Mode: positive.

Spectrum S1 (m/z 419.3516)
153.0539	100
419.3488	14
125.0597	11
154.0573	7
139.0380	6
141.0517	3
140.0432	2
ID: C27H47O3+; most likely C27H46O3 as [M+H]+. No structure assigned. Confidence 0.90. RT 9.2 min.
Candidates for C27H46O3 [M+H]+, with the chance of each: CCCCCCCCCCCCCCCCCCCCC1=CC(=O)C=C(OC)C1=O (in silico), p=0.08 | COc1c(O)cc(O)cc1CCC(C)CCCC(C)CCCC(C)CCC=C(C)C, p=0.04 | other, p=0.88
Fragment ions: 125.0597: C7H9O2+ | 139.0380: C7H7O3+ | 153.0539: C8H9O3+ | 419.3488: C27H47O3+ precursor

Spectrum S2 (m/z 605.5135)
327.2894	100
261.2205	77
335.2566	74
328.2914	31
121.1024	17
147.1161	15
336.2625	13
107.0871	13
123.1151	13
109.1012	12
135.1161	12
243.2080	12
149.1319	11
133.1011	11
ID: C38H69O5+; most likely C38H68O5 as [M+H]+. No structure assigned. Class: Glycerolipids. Confidence 0.98. RT 9.1 min.
Fragment ions: 109.1012: C8H13+ | 133.1011: C10H13+ | 135.1161: C10H15+ | 147.1161: C11H15+ | 149.1319: C11H17+ | 261.2205: C18H29O+ | 327.2894: C20H39O3+ | 335.2566: C21H35O3+

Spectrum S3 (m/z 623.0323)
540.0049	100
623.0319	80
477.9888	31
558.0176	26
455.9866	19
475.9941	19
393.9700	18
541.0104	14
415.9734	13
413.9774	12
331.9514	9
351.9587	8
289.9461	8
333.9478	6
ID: Unknown. RT 9.3 min.

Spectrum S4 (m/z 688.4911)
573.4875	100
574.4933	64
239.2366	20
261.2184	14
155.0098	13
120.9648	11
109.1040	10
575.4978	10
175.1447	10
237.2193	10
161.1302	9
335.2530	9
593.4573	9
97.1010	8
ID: The ion is C37H71NO8P+. Class: Glycerophospholipids. Confidence 0.95. RT 11.0 min.
Fragment ions: 97.1010: C7H13+ | 155.0098: C3H8O5P+ | 239.2366: C16H31O+ | 574.4933: C33H69NO4P+ (C4H2O4 lost)

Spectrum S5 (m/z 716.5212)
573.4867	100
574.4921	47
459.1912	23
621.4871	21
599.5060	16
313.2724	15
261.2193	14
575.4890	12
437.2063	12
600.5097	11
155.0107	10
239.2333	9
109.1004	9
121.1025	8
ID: The ion is C39H75NO8P+. Class: Glycerophospholipids. Confidence 0.99. RT 10.2 min.
Fragment ions: 109.1004: C8H13+ | 155.0107: C3H8O5P+ | 313.2724: C19H37O3+ | 573.4867: C37H65O4+ (C2H10NO4P lost) | 600.5097: C35H71NO4P+ (C4H4O4 lost)

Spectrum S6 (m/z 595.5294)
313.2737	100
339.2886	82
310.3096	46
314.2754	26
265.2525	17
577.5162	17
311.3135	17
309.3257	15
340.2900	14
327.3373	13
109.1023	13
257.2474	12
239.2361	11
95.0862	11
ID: C37H71O5+; most likely C37H70O5 as [M+H]+. No structure assigned. Class: Glycerolipids. Confidence 0.96. RT 9.5 min.
Fragment ions: 95.0862: C7H11+ | 239.2361: C16H31O+ | 257.2474: C16H33O2+ | 265.2525: C18H33O+ | 313.2737: C19H37O3+ | 339.2886: C21H39O3+ | 577.5162: C37H69O4+ (H2O lost)

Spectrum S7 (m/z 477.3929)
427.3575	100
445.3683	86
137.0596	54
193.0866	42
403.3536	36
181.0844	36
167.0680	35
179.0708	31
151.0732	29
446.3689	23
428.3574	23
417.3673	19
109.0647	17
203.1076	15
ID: C30H53O4+; most likely C30H52O4 as [M+H]+. No structure assigned. Confidence 0.94. RT 9.0 min.
Fragment ions: 109.0647: C7H9O+ | 137.0596: C8H9O2+ | 179.0708: C10H11O3+ | 193.0866: C11H13O3+ | 427.3575: C29H47O2+ (CH6O2 lost) | 445.3683: C29H49O3+ (CH4O lost)

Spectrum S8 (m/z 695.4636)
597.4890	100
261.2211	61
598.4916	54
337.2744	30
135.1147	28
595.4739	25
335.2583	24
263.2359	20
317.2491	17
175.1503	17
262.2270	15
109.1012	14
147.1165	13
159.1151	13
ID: C39H68O8P+; most likely C39H67O8P as [M+H]+. No structure assigned. Class: Glycerophospholipids. Confidence 0.93. RT 9.4 min.
Fragment ions: 109.1012: C8H13+ | 147.1165: C11H15+ | 261.2211: C18H29O+ | 263.2359: C18H31O+ | 335.2583: C21H35O3+ | 337.2744: C21H37O3+ | 595.4739: C39H63O4+ (H5O4P lost) | 597.4890: C39H65O4+ (H3PO4 lost)

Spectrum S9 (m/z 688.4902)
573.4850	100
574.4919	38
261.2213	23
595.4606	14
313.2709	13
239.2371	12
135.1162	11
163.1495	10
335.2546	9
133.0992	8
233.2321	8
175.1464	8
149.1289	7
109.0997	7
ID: The ion is C37H71NO8P+. Class: Glycerophospholipids. Confidence 0.99. RT 10.3 min.
Fragment ions: 135.1162: C10H15+ | 239.2371: C16H31O+ | 261.2213: C18H29O+

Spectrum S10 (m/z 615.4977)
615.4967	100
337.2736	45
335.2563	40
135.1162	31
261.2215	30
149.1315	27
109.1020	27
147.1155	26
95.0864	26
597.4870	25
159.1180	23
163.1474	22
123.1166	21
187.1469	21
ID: Ion formula probably C39H67O5+. RT 9.0 min.
Fragment ions: 95.0864: C7H11+ | 109.1020: C8H13+ | 123.1166: C9H15+ | 135.1162: C10H15+ | 149.1315: C11H17+ | 163.1474: C12H19+ | 261.2215: C18H29O+ | 335.2563: C21H35O3+ | 337.2736: C21H37O3+ | 597.4870: C39H65O4+ (H2O lost) | 615.4967: C39H67O5+ precursor

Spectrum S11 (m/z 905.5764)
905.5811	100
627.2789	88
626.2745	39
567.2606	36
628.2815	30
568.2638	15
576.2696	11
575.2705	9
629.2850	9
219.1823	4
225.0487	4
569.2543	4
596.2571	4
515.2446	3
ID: Unknown. RT 9.7 min.

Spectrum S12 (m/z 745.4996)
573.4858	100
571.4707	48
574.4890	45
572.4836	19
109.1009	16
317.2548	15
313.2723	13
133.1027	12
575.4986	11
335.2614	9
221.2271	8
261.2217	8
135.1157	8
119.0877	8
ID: Ion formula probably C40H74O10P+. RT 12.4 min.
Fragment ions: 109.1009: C8H13+ | 135.1157: C10H15+ | 221.2271: C16H29+ | 261.2217: C18H29O+ | 313.2723: C19H37O3+ | 571.4707: C37H63O4+ (C3H11O6P lost) | 573.4858: C37H65O4+ (C3H9O6P lost)

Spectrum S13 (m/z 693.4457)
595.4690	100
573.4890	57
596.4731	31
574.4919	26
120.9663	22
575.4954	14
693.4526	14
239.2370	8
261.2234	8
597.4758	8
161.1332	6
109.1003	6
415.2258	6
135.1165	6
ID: [M+Na]+ of PA 34:3, C37H67O8P. Another ion of the same compound would help confirm this. Confidence 0.90. RT 12.1 min.
Fragment ions: 109.1003: C8H13+ | 135.1165: C10H15+ | 161.1332: C12H17+ | 239.2370: C16H31O+ | 415.2258: C21H36O6P+ | 595.4690: C37H64NaO4+ (H3PO4 lost) | 693.4526: C37H67NaO8P+ precursor

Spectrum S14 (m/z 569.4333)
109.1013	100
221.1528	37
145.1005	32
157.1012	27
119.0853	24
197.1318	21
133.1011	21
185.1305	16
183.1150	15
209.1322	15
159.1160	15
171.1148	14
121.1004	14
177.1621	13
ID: The ion is C40H57O2+. Class: Prenol lipids. Confidence 1.00. RT 9.3 min.
Fragment ions: 109.1013: C8H13+ | 119.0853: C9H11+ | 121.1004: C9H13+ | 133.1011: C10H13+ | 145.1005: C11H13+ | 157.1012: C12H13+ | 159.1160: C12H15+ | 197.1318: C15H17+ | 209.1322: C16H17+ | 221.1528: C14H21O2+

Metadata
Organism: Acer (maple)
MS platform: maXis
Extract: dichloromethane-methanol (2:1)
Material: maple leaves
Method: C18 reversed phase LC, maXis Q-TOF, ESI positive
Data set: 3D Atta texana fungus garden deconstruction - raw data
Keywords: Atta texana, Fungus-growing Atta texana
